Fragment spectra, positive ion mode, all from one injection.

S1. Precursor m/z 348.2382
strong (>30%): 189.1126 [C9H17O4+] 125.0964 [C8H13O+] 171.1017 [C9H15O3+] 97.1013 [C7H13+]
medium (5-30%): 143.1070 [C8H15O2+] 313.2011 [C17H29O5+ (H2O + NH3 lost)] 107.0857 [C8H11+] 190.1159 83.0857 [C6H11+] 153.0911 [C9H13O2+]
Call: C17H34NO6+; most likely C17H30O6 as [M+NH4]+. No structure assigned. Likely class: Fatty Acyls. Elutes at 4.4 min.

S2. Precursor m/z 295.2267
strong (>30%): 277.2162 [C18H29O2+ (H2O lost)] 71.0858 [C5H11+] 99.0805 [C6H11O+] 81.0700 [C6H9+] 67.0545 [C5H7+] 151.1118 [C10H15O+] 97.1012 [C7H13+] 125.0963 [C8H13O+] 93.0699 [C7H9+] 95.0855 [C7H11+]
Call: The ion is C18H31O3+. Elutes at 3.9 min.

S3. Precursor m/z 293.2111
strong (>30%): 293.2110 [precursor] 151.1119 [C10H15O+] 95.0856 [C7H11+] 277.2164 71.0858 [C5H11+]
medium (5-30%): 95.0492 [C6H7O+] 275.2006 [C18H27O2+ (H2O lost)] 99.0805 [C6H11O+] 81.0700 [C6H9+] 133.1015 [C10H13+]
Call: The ion is C18H29O3+. Elutes at 4.1 min.

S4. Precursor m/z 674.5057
strong (>30%): 59.0496 [C3H7O+] 117.0912 [C6H13O2+]
medium (5-30%): 175.1332 [C9H19O3+] 89.0598 [C4H9O2+ (piece *COC(C)CO)] 57.0339 [C3H5O+] 133.0862 [C6H13O3+]
weak (<5%): 115.0755 [C6H11O2+] 233.1749 [C12H25O4+] 69.0702 [C5H9+] 177.1124
Call: PPG (11), CC(O)COC(C)COC(C)COC(C)COC(C)COC(C)COC(C)COC(C)COC(C)COC(C)COC(C)CO; C33H68O12, [M+NH4]+. No standard was run. Likely class: Organooxygen compounds. Elutes at 4.7 min.
Chance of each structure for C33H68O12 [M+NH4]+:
PPG (11), CC(O)COC(C)COC(C)COC(C)COC(C)COC(C)COC(C)COC(C)COC(C)COC(C)COC(C)CO: 0.92
other: 0.08

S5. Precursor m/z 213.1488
strong (>30%): 81.0700 [C6H9+] 67.0546 [C5H7+] 93.0699 [C7H9+] 149.1326 [C11H17+ (CH2O2 + H2O lost)] 95.0855 [C7H11+] 107.0856 [C8H11+] 83.0856 [C6H11+] 135.1171 [C10H15+ (C2H6O3 lost)] 133.1014 [C10H13+ (C2H8O3 lost)]
medium (5-30%): 159.1168 [C12H15+ (3 H2O lost)]
Call: The ion is C12H21O3+. Elutes at 3.9 min.

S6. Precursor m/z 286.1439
strong (>30%): 201.0551 [C12H9O3+ (piece *C(=O)C=CC=Cc1ccc2c(c1)OCO2)] 286.1438 [precursor]
medium (5-30%): 135.0443 [C8H7O2+] 202.0585 112.0758 [C6H10NO+ (piece *C(=O)N1CCCCC1)] 143.0495 [C10H7O+]
weak (<5%): 69.0702 [C5H9+] 171.0442 [C11H7O2+] 173.0599 [C11H9O2+ (piece *C=CC=Cc1ccc2c(c1)OCO2)] 84.0809 [C5H10N+ tetrahydropyridinium (piperidine type)]
Call: [M+H]+, C17H19NO3, O=C(C=CC=Cc1ccc2c(c1)OCO2)N1CCCCC1, Piperine [level 2]. (Alkaloids and derivatives). Elutes at 4.6 min.

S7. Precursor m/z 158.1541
strong (>30%): 158.1540 [precursor] 102.0914 [C5H12NO+ (C4H8 lost)]
medium (5-30%): 106.9921 57.0704 [C4H9+] 125.0028
weak (<5%): 113.9639 128.9510 97.0076 55.9349 103.0948
Call: The ion is C9H20NO+. Elutes at 4.1 min.

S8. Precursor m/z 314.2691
strong (>30%): 314.2691 [precursor] 158.1176 [C8H16NO2+] 296.2584 [C18H34NO2+ (H2O lost)]
medium (5-30%): 95.0856 [C7H11+] 81.0700 [C6H9+] 140.1074 [C8H14NO+] 149.0598 97.1014 [C7H13+] 278.2482 [C18H32NO+ (2 H2O lost)] 67.0546 [C5H7+]
Call: C18H36NO3+; most likely C18H35NO3 as [M+H]+. No structure assigned. Elutes at 4.1 min.

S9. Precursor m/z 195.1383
strong (>30%): 81.0700 [C6H9+] 93.0699 [C7H9+] 67.0546 [C5H7+] 89.0597 135.1172 [C10H15+ (C2H4O2 lost)] 149.1326 [C11H17+ (CH2O2 lost)] 133.1015 [C10H13+ (C2H6O2 lost)] 107.0857 [C8H11+ (C4H8O2 lost)] 95.0856 [C7H11+] 91.0542 [C7H7+]
Call: The ion is C12H19O2+. Elutes at 3.9 min.

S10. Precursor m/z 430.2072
strong (>30%): 149.0598 [C9H9O2+] 235.1328 [C14H19O3+]
medium (5-30%): 89.0597 [C4H9O2+] 175.1119 [C12H15O+] 115.0391 [C5H7O3+] 193.0865 [C11H13O3+] 150.0631 105.0336 [C7H5O+] 133.1014 [C10H13+] 131.0857 [C10H11+]
Call: C20H32NO9+; most likely C20H28O9 as [M+NH4]+. No structure assigned. Likely class: Benzene and substituted derivatives. Elutes at 4.0 min.
Chance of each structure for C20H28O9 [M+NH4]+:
O=C(CCCC(=O)OCCOCCOC(=O)c1ccccc1)OCCOCCO (in silico): 0.12
other: 0.88

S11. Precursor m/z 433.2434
strong (>30%): 227.1278 [C12H19O4+] 125.0964 [C8H13O+] 97.1013 [C7H13+] 189.1125 [C9H17O4+] 245.1385 [C12H21O5+]
medium (5-30%): 171.1017 [C9H15O3+] 415.2328 [C21H35O8+ (H2O lost)] 83.0857 [C6H11+] 107.0857 [C8H11+] 55.0547 [C4H7+]
Call: Tentative composition C21H37O9+. Elutes at 4.1 min.

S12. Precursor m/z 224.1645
strong (>30%): 134.0967 [C9H12N+ (C4H10O2 lost)] 143.1069 [C8H15O2+ (C5H7N lost)] 125.0963 [C8H13O+ (C5H9NO lost)] 206.1542 [C13H20NO+ (H2O lost)]
medium (5-30%): 107.0856 [C8H11+] 188.1437 [C13H18N+ (2 H2O lost)] 97.1012 [C7H13+] 135.1000 146.0966 [C10H12N+ (C3H10O2 lost)] 144.1102
Call: The ion is C13H22NO2+. Elutes at 3.8 min.

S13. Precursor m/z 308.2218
strong (>30%): 134.0967 [C9H12N+] 109.1014 [C8H13+] 127.1120 [C8H15O+] 227.1640 [C13H23O3+ (C5H7N lost)]
medium (5-30%): 209.1539 [C13H21O2+ (C5H9NO lost)] 272.2019 [C18H26NO+ (2 H2O lost)] 290.2117 [C18H28NO2+ (H2O lost)] 291.1955 [C18H27O3+ (NH3 lost)] 121.1015 [C9H13+] 95.0856 [C7H11+]
Call: The ion is C18H30NO3+. Elutes at 4.6 min.

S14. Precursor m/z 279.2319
strong (>30%): 57.0704 [C4H9+] 81.0701 [C6H9+] 95.0856 [C7H11+] 67.0546 [C5H7+] 279.2319 [precursor] 109.1013 [C8H13+] 127.1121 [C8H15O+] 121.1013 [C9H13+]
medium (5-30%): 93.0699 [C7H9+] 135.1171 [C10H15+]
Call: The ion is C18H31O2+. May be an in-source fragment. Elutes at 4.5 min.

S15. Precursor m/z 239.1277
strong (>30%): 105.0336 [C7H5O+] 163.0753 [C10H11O2+ (C3H8O2 lost)]
medium (5-30%): 164.0788 106.0369
Call: C13H19O4+; most likely C13H18O4 as [M+H]+. No structure assigned. Likely class: Benzene and substituted derivatives. Elutes at 3.8 min.
Chance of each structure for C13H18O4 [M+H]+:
1-(2-hydroxypropoxy)propan-2-yl benzoate, CC(O)COCC(C)OC(=O)c1ccccc1: 0.30
3-(3-hydroxypropoxy)propyl benzoate, O=C(OCCCOCCCO)c1ccccc1: 0.12
2-(2-hydroxypropoxy)propyl benzoate, CC(O)COC(C)COC(=O)c1ccccc1: 0.06
1-(1-hydroxypropan-2-yloxy)propan-2-yl benzoate, CC(CO)OCC(C)OC(=O)c1ccccc1: 0.06
2-(1-hydroxypropan-2-yloxy)propyl benzoate, CC(CO)OC(C)COC(=O)c1ccccc1: 0.03
other: 0.43

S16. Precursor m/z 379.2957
strong (>30%): 361.2849 [C22H37N2O2+ (H2O lost)] 72.0811 [C4H10N+] 344.2586 [C22H34NO2+ (H2O + NH3 lost)] 379.2954 [precursor]
medium (5-30%): 362.2882 81.0700 [C6H9+] 67.0546 [C5H7+] 245.1899 [C17H25O+] 151.0755 [C9H11O2+] 109.1013 [C8H13+]
Call: C22H39N2O3+; most likely C22H38N2O3 as [M+H]+. No structure assigned. Elutes at 4.0 min.

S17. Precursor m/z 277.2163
strong (>30%): 277.2165 [precursor] 81.0700 [C6H9+] 135.1172 [C10H15+] 95.0856 [C7H11+] 121.1015 [C9H13+] 67.0546 [C5H7+] 93.0699 [C7H9+] 107.0857 [C8H11+] 109.1014 [C8H13+] 149.1327 [C11H17+]
Call: The ion is C18H29O2+. Likely class: Fatty Acyls. Elutes at 4.3 min.

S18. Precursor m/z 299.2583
strong (>30%): 89.0598 69.0702 [C5H9+] 97.1013 [C7H13+] 283.1746 133.0862 83.0857 [C6H11+] 95.0856 [C7H11+] 81.0701 [C6H9+] 109.1014 [C8H13+] 111.1170 [C8H15+]
Call: The ion is C18H35O3+. Elutes at 4.6 min.

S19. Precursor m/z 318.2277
strong (>30%): 237.1850 [C15H25O2+ (CH7NO3 lost)] 139.0758 [C8H11O2+] 265.1799 [C16H25O3+ (2 H2O + NH3 lost)] 201.1644 [C15H21+] 219.1745 [C15H23O+ (CH9NO4 lost)] 95.0856 [C7H11+]
medium (5-30%): 153.0912 [C9H13O2+] 81.0701 [C6H9+] 109.1014 [C8H13+] 283.1904 [C16H27O4+ (H2O + NH3 lost)]
Call: The ion is C16H32NO5+. Elutes at 4.0 min.

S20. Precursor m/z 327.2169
strong (>30%): 125.0964 [C8H13O+] 189.1125 [C9H17O4+] 97.1013 [C7H13+] 171.1017 [C9H15O3+]
medium (5-30%): 107.0857 [C8H11+] 83.0857 [C6H11+] 81.0700 [C6H9+] 95.0856 [C7H11+] 277.2163 109.1013 [C8H13+]
Call: Tentative composition C18H31O5+. Elutes at 4.4 min.

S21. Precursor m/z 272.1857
strong (>30%): 195.1385 [C12H19O2+ (C2H7NO2 lost)] 255.1592 [C14H23O4+ (NH3 lost)]
medium (5-30%): 109.1014 [C8H13+] 196.1417 95.0855 [C7H11+] 228.1960 [C13H26NO2+ (CO2 lost)] 256.1628 193.1590 [C13H21O+ (CH5NO3 lost)] 83.0857 [C6H11+] 137.0966 [C9H13O+]
Call: The ion is C14H26NO4+. Elutes at 4.3 min.

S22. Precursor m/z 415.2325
strong (>30%): 125.0964 [C8H13O+] 97.1013 [C7H13+] 189.1123 [C9H17O4+] 227.1281 [C12H19O4+] 99.0442 [C5H7O2+] 107.0857 [C8H11+] 415.2322 [precursor] 83.0857 [C6H11+]
medium (5-30%): 171.1016 [C9H15O3+] 55.0548 [C4H7+]
Call: The ion is C21H35O8+. Elutes at 4.1 min.

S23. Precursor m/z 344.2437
strong (>30%): 291.1955 [C18H27O3+ (2 H2O + NH3 lost)] 273.1850 [C18H25O2+ (H9NO3 lost)] 309.2060 [C18H29O4+ (H2O + NH3 lost)]
medium (5-30%): 121.1015 [C9H13+] 263.2008 [C17H27O2+ (CH7NO3 lost)] 95.0855 [C7H11+] 135.1171 [C10H15+] 89.0598 123.0806 [C8H11O+] 81.0700 [C6H9+]
Call: C18H34NO5+; most likely C18H30O5 as [M+NH4]+. No structure assigned. Elutes at 4.4 min.

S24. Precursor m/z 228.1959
strong (>30%): 95.0856 [C7H11+] 109.1013 [C8H13+] 175.1484 [C13H19+ (2 H2O + NH3 lost)] 81.0700 [C6H9+] 83.0857 [C6H11+] 67.0546 [C5H7+]
medium (5-30%): 97.1013 [C7H13+] 193.1593 [C13H21O+ (H2O + NH3 lost)] 69.0702 [C5H9+] 133.1015 [C10H13+ (C3H13NO2 lost)]
Call: The ion is C13H26NO2+. Likely class: Fatty Acyls. Elutes at 4.2 min.

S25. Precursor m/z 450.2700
strong (>30%): 245.1385 [C12H21O5+] 227.1279 [C12H19O4+] 125.0964 [C8H13O+] 189.1125 [C9H17O4+]
medium (5-30%): 97.1013 [C7H13+] 415.2329 [C21H35O8+ (H2O + NH3 lost)] 171.1018 [C9H15O3+] 246.1418 228.1313 107.0857 [C8H11+]
Call: Tentative composition C21H40NO9+. Elutes at 4.0 min.

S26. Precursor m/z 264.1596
strong (>30%): 264.1595 [precursor] 183.1020 [C10H15O3+ (C5H7N lost)] 134.0967 [C9H12N+] 165.0912 [C10H13O2+ (C5H9NO lost)]
medium (5-30%): 246.1491 [C15H20NO2+ (H2O lost)] 146.0967 [C10H12N+] 125.0600 [C7H9O2+] 123.0807 [C8H11O+] 137.0964 [C9H13O+] 108.0809 [C7H10N+]
Call: The ion is C15H22NO3+. Elutes at 4.2 min.

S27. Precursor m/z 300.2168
strong (>30%): 89.0597 133.0863 283.1754
medium (5-30%): 95.0855 [C7H11+] 81.0701 [C6H9+] 187.1486 [C14H19+] 159.1169 [C12H15+] 164.9208 99.0442 [C5H7O2+] 97.1013 [C7H13+]
Call: C16H30NO4+; most likely C16H26O4 as [M+NH4]+. No structure assigned. Elutes at 4.3 min.

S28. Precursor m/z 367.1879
strong (>30%): 180.9899 [C4H6O6P+]
medium (5-30%): 152.9949 [C3H6O5P+] 162.9792 [C4H4O5P+] 157.1224 [C9H17O2+] 134.9845 [C3H4O4P+] 237.0524 [C8H14O6P+] 181.9935
weak (<5%): 199.0009
Call: C16H32O7P+; most likely C16H31O7P as [M+H]+. No structure assigned. Likely class: Organic phosphonic acids and derivatives. Elutes at 4.2 min.
Chance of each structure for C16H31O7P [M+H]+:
CCCCOC(=O)CC(C(=O)O)P(=O)(OCCCC)OCCCC (in silico): 0.07
CCCCOC(=O)CC(C(=O)OCCCC)P(=O)(OCC)OCC (in silico): 0.05
other: 0.88

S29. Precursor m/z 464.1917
strong (>30%): 149.0599 [C9H9O2+] 149.0235 [C8H5O3+]
medium (5-30%): 89.0598 [C4H9O2+] 193.0865 [C11H13O3+] 105.0336 [C7H5O+] 150.0632
weak (<5%): 150.0269
Call: C23H30NO9+; most likely C23H26O9 as [M+NH4]+. No structure assigned. Likely class: Benzene and substituted derivatives. Elutes at 4.3 min.
Chance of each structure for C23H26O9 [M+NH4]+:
O=C(OCCOCCOC(=O)c1ccccc1C(=O)OCCOCCO)c1ccccc1 (in silico): 0.23
other: 0.77

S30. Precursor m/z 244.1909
strong (>30%): 226.1802 [C13H24NO2+ (H2O lost)] 180.1749 [C12H22N+ (CH2O2 + H2O lost)]
medium (5-30%): 227.1838 81.0700 [C6H9+] 208.1697 [C13H22NO+ (2 H2O lost)] 163.1481 [C12H19+ (CH7NO3 lost)] 83.0857 [C6H11+] 97.1012 [C7H13+] 95.0855 [C7H11+] 107.0856 [C8H11+]
Call: C13H26NO3+; most likely C13H25NO3 as [M+H]+. No structure assigned. Likely class: Fatty Acyls. Elutes at 3.8 min.
Chance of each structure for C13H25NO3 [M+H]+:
13-amino-13-oxotridecanoic acid, NC(=O)CCCCCCCCCCCC(=O)O (in silico): 0.21
other: 0.79

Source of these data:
Source: Homo sapiens
Acquired on: Q Exactive
Study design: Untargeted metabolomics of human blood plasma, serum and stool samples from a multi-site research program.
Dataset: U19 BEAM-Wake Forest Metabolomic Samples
